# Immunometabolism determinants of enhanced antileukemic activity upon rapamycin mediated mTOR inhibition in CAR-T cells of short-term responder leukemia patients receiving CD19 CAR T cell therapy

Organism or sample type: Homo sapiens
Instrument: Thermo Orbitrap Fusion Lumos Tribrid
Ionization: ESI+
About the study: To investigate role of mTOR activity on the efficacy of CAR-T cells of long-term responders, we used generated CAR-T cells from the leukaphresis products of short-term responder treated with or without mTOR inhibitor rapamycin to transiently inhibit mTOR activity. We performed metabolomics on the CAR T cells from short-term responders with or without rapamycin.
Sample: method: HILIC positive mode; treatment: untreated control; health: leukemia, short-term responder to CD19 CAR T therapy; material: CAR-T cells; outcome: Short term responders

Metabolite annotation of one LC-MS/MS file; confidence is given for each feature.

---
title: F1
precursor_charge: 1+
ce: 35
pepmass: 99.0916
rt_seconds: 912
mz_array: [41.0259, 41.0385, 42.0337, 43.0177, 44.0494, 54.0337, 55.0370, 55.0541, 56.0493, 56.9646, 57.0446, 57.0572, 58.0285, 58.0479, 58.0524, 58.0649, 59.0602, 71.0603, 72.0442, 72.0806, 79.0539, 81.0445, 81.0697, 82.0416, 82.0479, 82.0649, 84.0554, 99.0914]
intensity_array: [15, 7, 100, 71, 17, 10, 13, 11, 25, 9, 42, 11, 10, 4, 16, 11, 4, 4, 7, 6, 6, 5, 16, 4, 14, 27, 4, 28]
ann: [null, "C3H5+", "C2H4N+", null, "C2H6N+", "C3H4N+", null, "C4H7+", "C3H6N+", null, "C2H5N2+", null, null, null, null, "C3H8N+", null, "C3H7N2+", null, "C4H10N+", null, null, null, null, null, "C5H8N+", null, "C5H11N2+ (precursor)"]
Call: The ion is C5H11N2+.

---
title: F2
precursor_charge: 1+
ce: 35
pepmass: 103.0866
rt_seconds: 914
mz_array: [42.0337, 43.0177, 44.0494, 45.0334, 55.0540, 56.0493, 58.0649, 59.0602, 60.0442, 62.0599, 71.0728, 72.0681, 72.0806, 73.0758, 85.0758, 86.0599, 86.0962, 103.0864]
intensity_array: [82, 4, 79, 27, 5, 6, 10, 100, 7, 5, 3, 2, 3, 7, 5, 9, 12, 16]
ann: ["C2H4N+", null, "C2H6N+", "C2H5O+", null, "C3H6N+", "C3H8N+", "C2H7N2+", "C2H6NO+", "C2H8NO+", null, null, null, "C3H9N2+", "C4H9N2+", "C4H8NO+", null, "C4H11N2O+ (precursor)"]
Call: Ion C4H11N2O+, likely [M+H]+ of C4H10N2O; structure open. Likely class: Organonitrogen compounds.
Structure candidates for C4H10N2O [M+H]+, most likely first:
N'-(2-hydroxyethyl)ethanimidamide, CC(N)=NCCO 0.21
2-(2-aminoethylideneamino)ethanol, NCC=NCCO 0.04
not listed 0.75

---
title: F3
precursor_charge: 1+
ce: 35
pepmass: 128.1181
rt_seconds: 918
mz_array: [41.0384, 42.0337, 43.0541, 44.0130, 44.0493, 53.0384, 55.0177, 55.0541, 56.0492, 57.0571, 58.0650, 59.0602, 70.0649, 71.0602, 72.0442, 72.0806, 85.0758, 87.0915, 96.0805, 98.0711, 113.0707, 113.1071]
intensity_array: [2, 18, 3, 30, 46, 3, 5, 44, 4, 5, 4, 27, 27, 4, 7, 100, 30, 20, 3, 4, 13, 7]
ann: [null, "C2H4N+", null, null, "C2H6N+", null, null, "C4H7+", null, null, null, "C2H7N2+", "C4H8N+", "C3H7N2+", null, "C4H10N+", "C4H9N2+", "C4H11N2+", null, null, null, null]
Call: The ion is C6H14N3+.
Structure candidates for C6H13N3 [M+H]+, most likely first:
5-methyl-3-propan-2-yl-2,3-dihydro-1H-1,2,4-triazole, CC1=NC(C(C)C)NN1 0.16
CC1=NC(C)C(C)NN1 (in silico) 0.09
not listed 0.75

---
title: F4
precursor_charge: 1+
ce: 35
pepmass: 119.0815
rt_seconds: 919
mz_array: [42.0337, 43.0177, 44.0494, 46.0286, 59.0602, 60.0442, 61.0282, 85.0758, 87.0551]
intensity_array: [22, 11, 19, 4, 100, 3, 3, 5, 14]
ann: ["C2H4N+", "C2H3O+", "C2H6N+", "CH4NO+", "C2H7N2+", null, null, null, "C3H7N2O+"]
Call: The ion is C4H11N2O2+.

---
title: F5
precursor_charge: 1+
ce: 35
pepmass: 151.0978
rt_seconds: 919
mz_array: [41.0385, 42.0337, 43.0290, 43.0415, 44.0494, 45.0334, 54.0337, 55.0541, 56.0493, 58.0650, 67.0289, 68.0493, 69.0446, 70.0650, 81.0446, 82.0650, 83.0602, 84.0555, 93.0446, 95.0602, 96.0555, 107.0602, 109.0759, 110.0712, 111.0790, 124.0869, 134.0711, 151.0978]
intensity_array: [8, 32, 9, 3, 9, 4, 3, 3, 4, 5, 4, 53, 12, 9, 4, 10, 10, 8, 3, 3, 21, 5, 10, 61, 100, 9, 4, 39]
ann: ["C3H5+", "C2H4N+", null, null, "C2H6N+", null, null, null, "C3H6N+", "C3H8N+", "C3H3N2+", "C4H6N+", "C3H5N2+", "C4H8N+", null, "C5H8N+", "C4H7N2+", "C3H6N3+", null, null, "C4H6N3+", "C6H7N2+", "C6H9N2+", "C5H8N3+", null, "C6H10N3+", null, "C7H11N4+ (precursor)"]
Call: The ion is C7H11N4+.

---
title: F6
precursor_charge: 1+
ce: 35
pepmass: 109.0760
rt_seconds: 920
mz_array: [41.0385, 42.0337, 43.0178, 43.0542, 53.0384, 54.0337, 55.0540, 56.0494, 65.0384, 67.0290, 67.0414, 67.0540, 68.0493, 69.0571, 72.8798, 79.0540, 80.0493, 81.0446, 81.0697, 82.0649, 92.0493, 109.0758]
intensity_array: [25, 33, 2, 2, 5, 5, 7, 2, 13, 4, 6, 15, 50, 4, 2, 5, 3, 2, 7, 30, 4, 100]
ann: ["C3H5+", "C2H4N+", null, "C3H7+", "C4H5+", "C3H4N+", "C4H7+", "C3H6N+", "C5H5+", "C3H3N2+", null, "C5H7+", "C4H6N+", null, null, null, "C5H6N+", "C4H5N2+", null, "C5H8N+", "C6H6N+", "C6H9N2+ (precursor)"]
Call: The ion is C6H9N2+.

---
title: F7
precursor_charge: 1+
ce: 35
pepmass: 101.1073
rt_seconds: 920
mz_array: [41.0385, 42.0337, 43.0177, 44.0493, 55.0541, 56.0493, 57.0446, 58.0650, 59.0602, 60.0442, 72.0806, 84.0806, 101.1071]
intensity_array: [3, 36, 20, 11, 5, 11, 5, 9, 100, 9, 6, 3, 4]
ann: [null, "C2H4N+", null, "C2H6N+", "C4H7+", "C3H6N+", "C2H5N2+", "C3H8N+", "C2H7N2+", null, "C4H10N+", null, "C5H13N2+ (precursor)"]
Call: Ion C5H13N2+, likely [M+H]+ of C5H12N2; structure open.

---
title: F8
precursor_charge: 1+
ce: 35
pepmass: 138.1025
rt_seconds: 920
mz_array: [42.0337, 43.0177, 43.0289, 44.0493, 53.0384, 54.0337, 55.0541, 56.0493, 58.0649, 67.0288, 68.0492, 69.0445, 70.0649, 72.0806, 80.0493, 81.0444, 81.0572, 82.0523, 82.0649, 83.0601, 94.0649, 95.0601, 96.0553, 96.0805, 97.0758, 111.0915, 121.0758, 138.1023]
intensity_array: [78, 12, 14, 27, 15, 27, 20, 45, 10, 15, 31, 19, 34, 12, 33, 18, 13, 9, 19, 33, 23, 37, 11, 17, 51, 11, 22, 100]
ann: ["C2H4N+", null, null, "C2H6N+", "C4H5+", "C3H4N+", "C4H7+", "C3H6N+", "C3H8N+", "C3H3N2+", "C4H6N+", "C3H5N2+", "C4H8N+", "C4H10N+", "C5H6N+", "C4H5N2+", null, null, "C5H8N+", "C4H7N2+", "C6H8N+", "C5H7N2+", "C4H6N3+", "C6H10N+", "C5H9N2+", "C6H11N2+", "C7H9N2+", "C7H12N3+ (precursor)"]
Call: The ion is C7H12N3+.
